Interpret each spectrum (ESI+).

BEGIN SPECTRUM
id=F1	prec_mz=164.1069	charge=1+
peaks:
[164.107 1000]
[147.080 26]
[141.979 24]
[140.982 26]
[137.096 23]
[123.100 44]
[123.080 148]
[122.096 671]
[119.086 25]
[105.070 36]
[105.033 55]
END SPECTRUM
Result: Ion formula C10H14NO+; adduct and structure open. Class: Benzene and substituted derivatives. Retention 3.0 min.
Peak assignments: 105.033: C7H5O+ | 105.070: C8H9+ | 122.096: C8H12N+ | 123.080: C8H11O+ | 164.107: C10H14NO+ (precursor)

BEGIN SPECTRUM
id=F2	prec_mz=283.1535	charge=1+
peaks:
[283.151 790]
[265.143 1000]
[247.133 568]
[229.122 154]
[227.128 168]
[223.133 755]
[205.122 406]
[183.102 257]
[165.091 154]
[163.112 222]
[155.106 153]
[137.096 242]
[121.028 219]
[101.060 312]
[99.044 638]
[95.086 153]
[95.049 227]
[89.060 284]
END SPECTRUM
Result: No confident match or formula. Retention 3.8 min.

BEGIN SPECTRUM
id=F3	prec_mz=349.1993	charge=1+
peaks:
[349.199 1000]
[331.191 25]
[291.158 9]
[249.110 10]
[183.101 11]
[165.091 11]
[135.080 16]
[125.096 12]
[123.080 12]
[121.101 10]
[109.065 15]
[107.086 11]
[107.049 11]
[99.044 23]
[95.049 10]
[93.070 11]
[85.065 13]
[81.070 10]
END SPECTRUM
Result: Ion formula C20H29O5+; adduct and structure open. Retention 4.0 min.
Peak assignments: 81.070: C6H9+ | 85.065: C5H9O+ | 93.070: C7H9+ | 95.049: C6H7O+ | 99.044: C5H7O2+ | 107.049: C7H7O+ | 107.086: C8H11+ | 109.065: C7H9O+ | 121.101: C9H13+ | 123.080: C8H11O+ | 125.096: C8H13O+ | 135.080: C9H11O+ | 165.091: C10H13O2+ | 183.101: C10H15O3+ | 331.191: C20H27O4+ | 349.199: C20H29O5+ (precursor)

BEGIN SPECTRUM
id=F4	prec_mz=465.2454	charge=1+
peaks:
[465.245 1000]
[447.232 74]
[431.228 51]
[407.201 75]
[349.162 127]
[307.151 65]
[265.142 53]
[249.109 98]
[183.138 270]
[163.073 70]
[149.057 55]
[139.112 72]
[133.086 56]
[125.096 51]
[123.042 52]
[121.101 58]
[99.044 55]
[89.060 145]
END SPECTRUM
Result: C23H38NaO8+; most likely C23H38O8 as [M+Na]+. No structure assigned. Retention 4.4 min.
Peak assignments: 89.060: C4H9O2+ | 99.044: C5H7O2+ | 121.101: C9H13+ | 123.042: C5H8NaO2+ | 125.096: C8H13O+ | 133.086: C6H13O3+ | 139.112: C9H15O+ | 149.057: C7H10NaO2+ | 163.073: C8H12NaO2+ | 183.138: C11H19O2+ | 249.109: C12H18NaO4+ | 307.151: C15H24NaO5+ | 349.162: C17H26NaO6+ | 465.245: C23H38NaO8+ (precursor)

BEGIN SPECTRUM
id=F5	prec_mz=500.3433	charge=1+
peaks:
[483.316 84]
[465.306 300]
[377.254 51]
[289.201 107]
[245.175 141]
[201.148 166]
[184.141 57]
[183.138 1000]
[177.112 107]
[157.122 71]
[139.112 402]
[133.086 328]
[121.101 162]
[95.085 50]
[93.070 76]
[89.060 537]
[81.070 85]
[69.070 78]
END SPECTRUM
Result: C23H50NO10+; most likely C23H46O10 as [M+NH4]+. No structure assigned. Retention 4.4 min.
Peak assignments: 69.070: C5H9+ | 81.070: C6H9+ | 89.060: C4H9O2+ | 93.070: C7H9+ | 95.085: C7H11+ | 121.101: C9H13+ | 133.086: C6H13O3+ | 139.112: C9H15O+ | 157.122: C9H17O2+ | 177.112: C8H17O4+ | 183.138: C11H19O2+ | 201.148: C11H21O3+ | 245.175: C13H25O4+ | 465.306: C23H45O9+ | 483.316: C23H47O10+

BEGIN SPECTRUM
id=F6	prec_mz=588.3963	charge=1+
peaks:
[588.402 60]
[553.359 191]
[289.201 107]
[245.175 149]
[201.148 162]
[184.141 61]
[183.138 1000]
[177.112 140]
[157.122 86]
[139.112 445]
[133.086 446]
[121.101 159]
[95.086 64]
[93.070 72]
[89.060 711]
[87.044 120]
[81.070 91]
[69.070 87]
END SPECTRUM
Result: C27H58NO12+; most likely C27H54O12 as [M+NH4]+. No structure assigned. Retention 4.5 min.
Peak assignments: 69.070: C5H9+ | 81.070: C6H9+ | 87.044: C4H7O2+ | 89.060: C4H9O2+ | 93.070: C7H9+ | 95.086: C7H11+ | 121.101: C9H13+ | 133.086: C6H13O3+ | 139.112: C9H15O+ | 157.122: C9H17O2+ | 177.112: C8H17O4+ | 183.138: C11H19O2+ | 201.148: C11H21O3+ | 245.175: C13H25O4+ | 289.201: C15H29O5+ | 553.359: C27H53O11+ | 588.402: C27H58NO12+ (precursor)

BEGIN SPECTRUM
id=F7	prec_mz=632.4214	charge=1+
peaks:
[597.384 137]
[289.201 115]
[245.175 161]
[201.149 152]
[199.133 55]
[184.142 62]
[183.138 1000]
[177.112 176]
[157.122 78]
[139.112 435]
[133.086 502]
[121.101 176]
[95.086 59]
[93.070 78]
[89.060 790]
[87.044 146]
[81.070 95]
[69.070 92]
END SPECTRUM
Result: C29H62NO13+; most likely C29H58O13 as [M+NH4]+. No structure assigned. Retention 4.5 min.
Peak assignments: 69.070: C5H9+ | 81.070: C6H9+ | 87.044: C4H7O2+ | 89.060: C4H9O2+ | 93.070: C7H9+ | 95.086: C7H11+ | 121.101: C9H13+ | 133.086: C6H13O3+ | 139.112: C9H15O+ | 157.122: C9H17O2+ | 177.112: C8H17O4+ | 183.138: C11H19O2+ | 199.133: C11H19O3+ | 201.149: C11H21O3+ | 245.175: C13H25O4+ | 289.201: C15H29O5+ | 597.384: C29H57O12+

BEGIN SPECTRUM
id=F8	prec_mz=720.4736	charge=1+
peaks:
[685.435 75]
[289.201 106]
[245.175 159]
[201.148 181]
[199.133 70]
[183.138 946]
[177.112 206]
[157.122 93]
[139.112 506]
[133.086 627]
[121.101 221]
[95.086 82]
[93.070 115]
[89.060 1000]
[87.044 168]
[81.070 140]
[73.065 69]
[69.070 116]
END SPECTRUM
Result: C33H70NO15+; most likely C33H66O15 as [M+NH4]+. No structure assigned. Retention 4.6 min.
Peak assignments: 69.070: C5H9+ | 73.065: C4H9O+ | 81.070: C6H9+ | 87.044: C4H7O2+ | 89.060: C4H9O2+ | 93.070: C7H9+ | 95.086: C7H11+ | 121.101: C9H13+ | 133.086: C6H13O3+ | 139.112: C9H15O+ | 157.122: C9H17O2+ | 177.112: C8H17O4+ | 183.138: C11H19O2+ | 199.133: C11H19O3+ | 201.148: C11H21O3+ | 245.175: C13H25O4+ | 289.201: C15H29O5+ | 685.435: C33H65O14+

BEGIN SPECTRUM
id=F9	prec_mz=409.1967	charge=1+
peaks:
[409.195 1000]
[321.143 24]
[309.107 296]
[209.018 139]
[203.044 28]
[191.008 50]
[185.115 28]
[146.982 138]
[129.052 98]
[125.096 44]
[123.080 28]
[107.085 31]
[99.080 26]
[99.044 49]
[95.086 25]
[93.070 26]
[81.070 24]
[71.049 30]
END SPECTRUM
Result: C16H35NaO8P+; most likely C16H35O8P as [M+Na]+. No structure assigned. Class: Organic phosphoric acids and derivatives. Retention 5.0 min.
Candidates for C16H35O8P [M+Na]+, with the chance of each: CCCCOCCOP(=O)(OCCOCCO)OCCOCCCC (in silico), p=0.14 | bis[2-(2-butoxyethoxy)ethyl] hydrogen phosphate, CCCCOCCOCCOP(=O)(O)OCCOCCOCCCC, p=0.03 | something else, p=0.83
Peak assignments: 71.049: C4H7O+ | 81.070: C6H9+ | 93.070: C7H9+ | 95.086: C7H11+ | 99.044: C5H7O2+ | 99.080: C6H11O+ | 107.085: C8H11+ | 123.080: C8H11O+ | 125.096: C8H13O+ | 129.052: C4H10NaO3+ | 146.982: C2H5NaO4P+ | 185.115: C8H18NaO3+ | 191.008: C4H9NaO5P+ | 203.044: C6H13NaO4P+ | 209.018: C4H11NaO6P+ | 309.107: C10H23NaO7P+ | 321.143: C12H27NaO6P+ | 409.195: C16H35NaO8P+ (precursor)

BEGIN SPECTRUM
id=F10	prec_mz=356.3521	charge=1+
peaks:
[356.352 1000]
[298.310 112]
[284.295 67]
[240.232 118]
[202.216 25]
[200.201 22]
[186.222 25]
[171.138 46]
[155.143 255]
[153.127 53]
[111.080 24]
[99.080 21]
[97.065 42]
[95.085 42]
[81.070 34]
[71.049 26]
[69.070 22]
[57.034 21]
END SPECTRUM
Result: Tentative composition C22H46NO2+. Retention 5.4 min.
Peak assignments: 57.034: C3H5O+ | 69.070: C5H9+ | 71.049: C4H7O+ | 81.070: C6H9+ | 95.085: C7H11+ | 97.065: C6H9O+ | 99.080: C6H11O+ | 111.080: C7H11O+ | 153.127: C10H17O+ | 155.143: C10H19O+ | 171.138: C10H19O2+ | 186.222: C12H28N+ | 200.201: C12H26NO+ | 202.216: C12H28NO+ | 240.232: C15H30NO+ | 284.295: C18H38NO+ | 298.310: C19H40NO+ | 356.352: C22H46NO2+ (precursor)

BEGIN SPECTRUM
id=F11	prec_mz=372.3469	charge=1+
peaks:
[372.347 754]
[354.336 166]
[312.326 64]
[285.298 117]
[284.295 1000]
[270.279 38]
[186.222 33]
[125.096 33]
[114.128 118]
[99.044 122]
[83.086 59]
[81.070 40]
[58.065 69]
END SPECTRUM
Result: Tentative composition C22H46NO3+. Retention 5.5 min.
Peak assignments: 58.065: C3H8N+ | 81.070: C6H9+ | 83.086: C6H11+ | 99.044: C5H7O2+ | 114.128: C7H16N+ | 284.295: C18H38NO+ | 312.326: C20H42NO+ | 354.336: C22H44NO2+ | 372.347: C22H46NO3+ (precursor)

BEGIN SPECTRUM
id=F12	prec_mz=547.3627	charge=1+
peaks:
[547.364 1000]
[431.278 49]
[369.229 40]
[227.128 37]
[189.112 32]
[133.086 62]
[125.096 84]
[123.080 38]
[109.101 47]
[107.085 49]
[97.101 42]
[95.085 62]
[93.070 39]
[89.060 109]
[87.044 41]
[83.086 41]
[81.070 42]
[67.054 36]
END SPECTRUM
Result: Ion C32H51O7+; neutral C32H50O7, RDBE 8; structure open. Retention 6.3 min.
Peak assignments: 67.054: C5H7+ | 81.070: C6H9+ | 83.086: C6H11+ | 87.044: C4H7O2+ | 93.070: C7H9+ | 95.085: C7H11+ | 97.101: C7H13+ | 107.085: C8H11+ | 109.101: C8H13+ | 123.080: C8H11O+ | 125.096: C8H13O+ | 189.112: C9H17O4+ | 227.128: C12H19O4+ | 431.278: C26H39O5+ | 547.364: C32H51O7+ (precursor)

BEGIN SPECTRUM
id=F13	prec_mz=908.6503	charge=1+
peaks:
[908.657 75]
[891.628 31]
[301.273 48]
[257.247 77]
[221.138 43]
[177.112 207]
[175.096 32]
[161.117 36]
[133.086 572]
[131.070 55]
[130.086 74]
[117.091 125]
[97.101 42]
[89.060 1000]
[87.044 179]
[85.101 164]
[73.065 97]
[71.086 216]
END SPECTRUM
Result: C44H94NO17+; most likely C44H90O17 as [M+NH4]+. No structure assigned. Class: Organooxygen compounds. Retention 7.1 min.
Candidates for C44H90O17 [M+NH4]+, with the chance of each: CCCCCCCCCCCCOCCOCCOCCOCCOCCOCCOCCOCCOCCOCCOCCOCCOCCOCCOCCOCCO, p=0.30 | something else, p=0.70
Peak assignments: 71.086: C5H11+ | 73.065: C4H9O+ | 85.101: C6H13+ | 87.044: C4H7O2+ | 89.060: C4H9O2+ | 97.101: C7H13+ | 117.091: C6H13O2+ | 131.070: C6H11O3+ | 133.086: C6H13O3+ | 177.112: C8H17O4+ | 221.138: C10H21O5+ | 257.247: C16H33O2+ | 301.273: C18H37O3+ | 908.657: C44H94NO17+ (precursor)

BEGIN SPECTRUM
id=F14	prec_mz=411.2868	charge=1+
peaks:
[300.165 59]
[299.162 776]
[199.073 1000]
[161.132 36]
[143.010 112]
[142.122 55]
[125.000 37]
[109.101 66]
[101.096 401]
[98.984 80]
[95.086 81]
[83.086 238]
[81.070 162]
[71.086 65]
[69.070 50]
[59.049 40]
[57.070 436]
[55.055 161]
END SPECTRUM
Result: Ion formula C25H40NaO3+; adduct and structure open. Another ion of the same compound would help confirm this. Retention 7.9 min.
Peak assignments: 55.055: C4H7+ | 57.070: C4H9+ | 59.049: C3H7O+ | 69.070: C5H9+ | 71.086: C5H11+ | 81.070: C6H9+ | 83.086: C6H11+ | 95.086: C7H11+ | 101.096: C6H13O+ | 109.101: C8H13+ | 143.010: C7H4NaO2+ | 199.073: C11H12NaO2+ | 299.162: C17H24NaO3+

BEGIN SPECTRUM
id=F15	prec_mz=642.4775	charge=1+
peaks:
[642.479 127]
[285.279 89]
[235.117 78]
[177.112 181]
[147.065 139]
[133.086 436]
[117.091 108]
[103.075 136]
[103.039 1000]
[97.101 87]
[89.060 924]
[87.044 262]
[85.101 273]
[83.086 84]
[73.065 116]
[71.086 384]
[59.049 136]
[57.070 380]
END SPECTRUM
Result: Ion formula C32H68NO11+; adduct and structure open. Class: Carboxylic acids and derivatives. Retention 8.0 min.
Peak assignments: 57.070: C4H9+ | 59.049: C3H7O+ | 71.086: C5H11+ | 73.065: C4H9O+ | 83.086: C6H11+ | 85.101: C6H13+ | 87.044: C4H7O2+ | 89.060: C4H9O2+ | 97.101: C7H13+ | 103.039: C4H7O3+ | 103.075: C5H11O2+ | 117.091: C6H13O2+ | 133.086: C6H13O3+ | 147.065: C6H11O4+ | 177.112: C8H17O4+ | 235.117: C10H19O6+ | 285.279: C18H37O2+ | 642.479: C32H68NO11+ (precursor)

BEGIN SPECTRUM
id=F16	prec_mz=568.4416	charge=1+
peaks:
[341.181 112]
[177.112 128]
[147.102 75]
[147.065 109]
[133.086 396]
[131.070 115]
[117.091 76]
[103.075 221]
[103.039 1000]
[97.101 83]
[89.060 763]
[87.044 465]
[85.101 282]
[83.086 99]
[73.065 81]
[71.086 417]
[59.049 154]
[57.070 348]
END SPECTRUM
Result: Ion formula C29H62NO9+; adduct and structure open. Class: Carboxylic acids and derivatives. Retention 8.4 min.
Peak assignments: 57.070: C4H9+ | 59.049: C3H7O+ | 71.086: C5H11+ | 73.065: C4H9O+ | 83.086: C6H11+ | 85.101: C6H13+ | 87.044: C4H7O2+ | 89.060: C4H9O2+ | 97.101: C7H13+ | 103.039: C4H7O3+ | 103.075: C5H11O2+ | 117.091: C6H13O2+ | 131.070: C6H11O3+ | 133.086: C6H13O3+ | 147.065: C6H11O4+ | 147.102: C7H15O3+ | 177.112: C8H17O4+ | 341.181: C14H29O9+

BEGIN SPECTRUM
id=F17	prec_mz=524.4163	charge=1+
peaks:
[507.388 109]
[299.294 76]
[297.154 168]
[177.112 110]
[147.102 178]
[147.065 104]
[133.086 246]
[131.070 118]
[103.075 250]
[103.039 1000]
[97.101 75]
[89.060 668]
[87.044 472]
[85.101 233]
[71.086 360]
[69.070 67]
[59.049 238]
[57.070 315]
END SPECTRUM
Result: C27H58NO8+; most likely C27H54O8 as [M+NH4]+. No structure assigned. Class: Carboxylic acids and derivatives. Retention 8.4 min.
Candidates for C27H54O8 [M+NH4]+, with the chance of each: CCCCCCCCCCCCCCCOCCOCCOCCOCCOCCOCC(=O)O, p=0.24 | something else, p=0.76
Peak assignments: 57.070: C4H9+ | 59.049: C3H7O+ | 69.070: C5H9+ | 71.086: C5H11+ | 85.101: C6H13+ | 87.044: C4H7O2+ | 97.101: C7H13+ | 103.039: C4H7O3+ | 103.075: C5H11O2+ | 131.070: C6H11O3+ | 147.065: C6H11O4+ | 147.102: C7H15O3+ | 297.154: C12H25O8+ | 299.294: C19H39O2+ | 507.388: C27H55O8+

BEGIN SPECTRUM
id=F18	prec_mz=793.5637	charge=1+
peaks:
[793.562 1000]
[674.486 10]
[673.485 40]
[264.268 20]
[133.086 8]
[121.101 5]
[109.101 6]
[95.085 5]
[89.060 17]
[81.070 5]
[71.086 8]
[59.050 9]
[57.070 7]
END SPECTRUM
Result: C40H82NaO13+; most likely C40H82O13 as [M+Na]+. No structure assigned. Class: Organooxygen compounds. Another ion of the same compound would help confirm this. Retention 8.6 min.
Peak assignments: 57.070: C4H9+ | 59.050: C3H7O+ | 71.086: C5H11+ | 81.070: C6H9+ | 89.060: C4H9O2+ | 95.085: C7H11+ | 109.101: C8H13+ | 121.101: C9H13+ | 133.086: C6H13O3+ | 673.485: C35H70NaO10+ | 793.562: C40H82NaO13+ (precursor)

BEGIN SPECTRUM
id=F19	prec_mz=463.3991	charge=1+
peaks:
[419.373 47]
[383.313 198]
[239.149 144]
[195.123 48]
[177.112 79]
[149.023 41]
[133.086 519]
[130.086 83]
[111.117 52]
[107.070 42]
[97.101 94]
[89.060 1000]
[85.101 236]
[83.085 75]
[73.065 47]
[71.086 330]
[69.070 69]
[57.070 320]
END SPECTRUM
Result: C26H55O6+; most likely C26H54O6 as [M+H]+. No structure assigned. Class: Organooxygen compounds. Retention 8.8 min.
Candidates for C26H54O6 [M+H]+, with the chance of each: 2-[2-[2-[2-(2-hexadecoxyethoxy)ethoxy]ethoxy]ethoxy]ethanol, CCCCCCCCCCCCCCCCOCCOCCOCCOCCOCCO, p=0.49 | something else, p=0.51
Peak assignments: 57.070: C4H9+ | 69.070: C5H9+ | 71.086: C5H11+ | 73.065: C4H9O+ | 83.085: C6H11+ | 85.101: C6H13+ | 97.101: C7H13+ | 107.070: C4H11O3+ | 111.117: C8H15+ | 195.123: C8H19O5+ | 239.149: C10H23O6+ | 419.373: C24H51O5+

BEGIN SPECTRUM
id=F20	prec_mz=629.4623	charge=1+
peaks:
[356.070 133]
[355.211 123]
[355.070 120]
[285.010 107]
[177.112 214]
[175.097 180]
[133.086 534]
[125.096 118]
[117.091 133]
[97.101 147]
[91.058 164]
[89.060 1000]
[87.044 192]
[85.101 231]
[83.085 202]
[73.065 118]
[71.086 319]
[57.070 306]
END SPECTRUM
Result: Tentative composition C35H65O9+. Retention 9.0 min.
Peak assignments: 57.070: C4H9+ | 71.086: C5H11+ | 73.065: C4H9O+ | 83.085: C6H11+ | 85.101: C6H13+ | 87.044: C4H7O2+ | 97.101: C7H13+ | 117.091: C6H13O2+ | 125.096: C8H13O+ | 175.097: C8H15O4+ | 355.211: C19H31O6+

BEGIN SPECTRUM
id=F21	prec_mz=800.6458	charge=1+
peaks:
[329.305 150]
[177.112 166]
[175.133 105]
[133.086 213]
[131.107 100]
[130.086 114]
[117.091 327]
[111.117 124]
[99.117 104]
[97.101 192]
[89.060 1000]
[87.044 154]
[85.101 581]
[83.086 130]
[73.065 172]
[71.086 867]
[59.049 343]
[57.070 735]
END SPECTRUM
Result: C42H90NO12+; most likely C42H86O12 as [M+NH4]+. No structure assigned. Retention 9.4 min.
Peak assignments: 57.070: C4H9+ | 59.049: C3H7O+ | 71.086: C5H11+ | 73.065: C4H9O+ | 83.086: C6H11+ | 85.101: C6H13+ | 87.044: C4H7O2+ | 97.101: C7H13+ | 99.117: C7H15+ | 111.117: C8H15+ | 117.091: C6H13O2+ | 131.107: C7H15O2+ | 175.133: C9H19O3+ | 329.305: C20H41O3+

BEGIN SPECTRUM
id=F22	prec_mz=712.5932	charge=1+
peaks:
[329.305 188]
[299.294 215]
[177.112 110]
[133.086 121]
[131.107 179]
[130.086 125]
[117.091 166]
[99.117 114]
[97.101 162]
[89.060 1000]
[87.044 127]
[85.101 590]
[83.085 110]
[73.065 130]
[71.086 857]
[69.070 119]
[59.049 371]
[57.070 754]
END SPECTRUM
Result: C38H82NO10+; most likely C38H78O10 as [M+NH4]+. No structure assigned. Class: Organooxygen compounds. Retention 9.6 min.
Candidates for C38H78O10 [M+NH4]+, with the chance of each: CCCCCCCCCCCCCCOCC(C)OCC(C)OCC(C)OCC(C)OCC(C)OCC(C)OCCOCCOCCO, p=0.15 | something else, p=0.85
Peak assignments: 57.070: C4H9+ | 59.049: C3H7O+ | 69.070: C5H9+ | 71.086: C5H11+ | 73.065: C4H9O+ | 83.085: C6H11+ | 85.101: C6H13+ | 87.044: C4H7O2+ | 97.101: C7H13+ | 99.117: C7H15+ | 117.091: C6H13O2+ | 131.107: C7H15O2+ | 299.294: C19H39O2+ | 329.305: C20H41O3+

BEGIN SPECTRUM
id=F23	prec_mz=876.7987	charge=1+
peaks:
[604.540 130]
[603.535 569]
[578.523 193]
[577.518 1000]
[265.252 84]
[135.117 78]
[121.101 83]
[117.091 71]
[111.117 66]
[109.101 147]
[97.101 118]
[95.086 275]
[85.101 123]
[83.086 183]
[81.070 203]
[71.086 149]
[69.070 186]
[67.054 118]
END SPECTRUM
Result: Level 3: TG 52:2 | C55H102O6 | [M+NH4]+. Retention 10.2 min.
Peak assignments: 67.054: C5H7+ | 69.070: C5H9+ | 71.086: C5H11+ | 81.070: C6H9+ | 83.086: C6H11+ | 85.101: C6H13+ | 95.086: C7H11+ | 97.101: C7H13+ | 109.101: C8H13+ | 111.117: C8H15+ | 117.091: C6H13O2+ | 121.101: C9H13+ | 135.117: C10H15+ | 265.252: C18H33O+ | 577.518: C37H69O4+ | 603.535: C39H71O4+

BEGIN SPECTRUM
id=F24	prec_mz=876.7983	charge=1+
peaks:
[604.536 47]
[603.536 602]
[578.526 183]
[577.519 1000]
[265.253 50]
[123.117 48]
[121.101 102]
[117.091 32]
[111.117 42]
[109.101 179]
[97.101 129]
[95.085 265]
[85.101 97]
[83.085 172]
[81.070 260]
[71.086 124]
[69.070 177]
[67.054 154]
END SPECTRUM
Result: [M+NH4]+ of TG 52:2, C55H102O6 (rule-based lipid annotation). Retention 11.1 min.
Peak assignments: 67.054: C5H7+ | 69.070: C5H9+ | 71.086: C5H11+ | 81.070: C6H9+ | 83.085: C6H11+ | 85.101: C6H13+ | 95.085: C7H11+ | 97.101: C7H13+ | 109.101: C8H13+ | 111.117: C8H15+ | 121.101: C9H13+ | 123.117: C9H15+ | 265.253: C18H33O+ | 577.519: C37H69O4+ | 603.536: C39H71O4+

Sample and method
Source given for the study: built environment
MS platform: Q Exactive
Sample: method: C18 positive ESI Q Exactive Plus; material: linoleum surface swab; setting: research building; surface location: floor_Lab; extract: 50% ethanol
Project: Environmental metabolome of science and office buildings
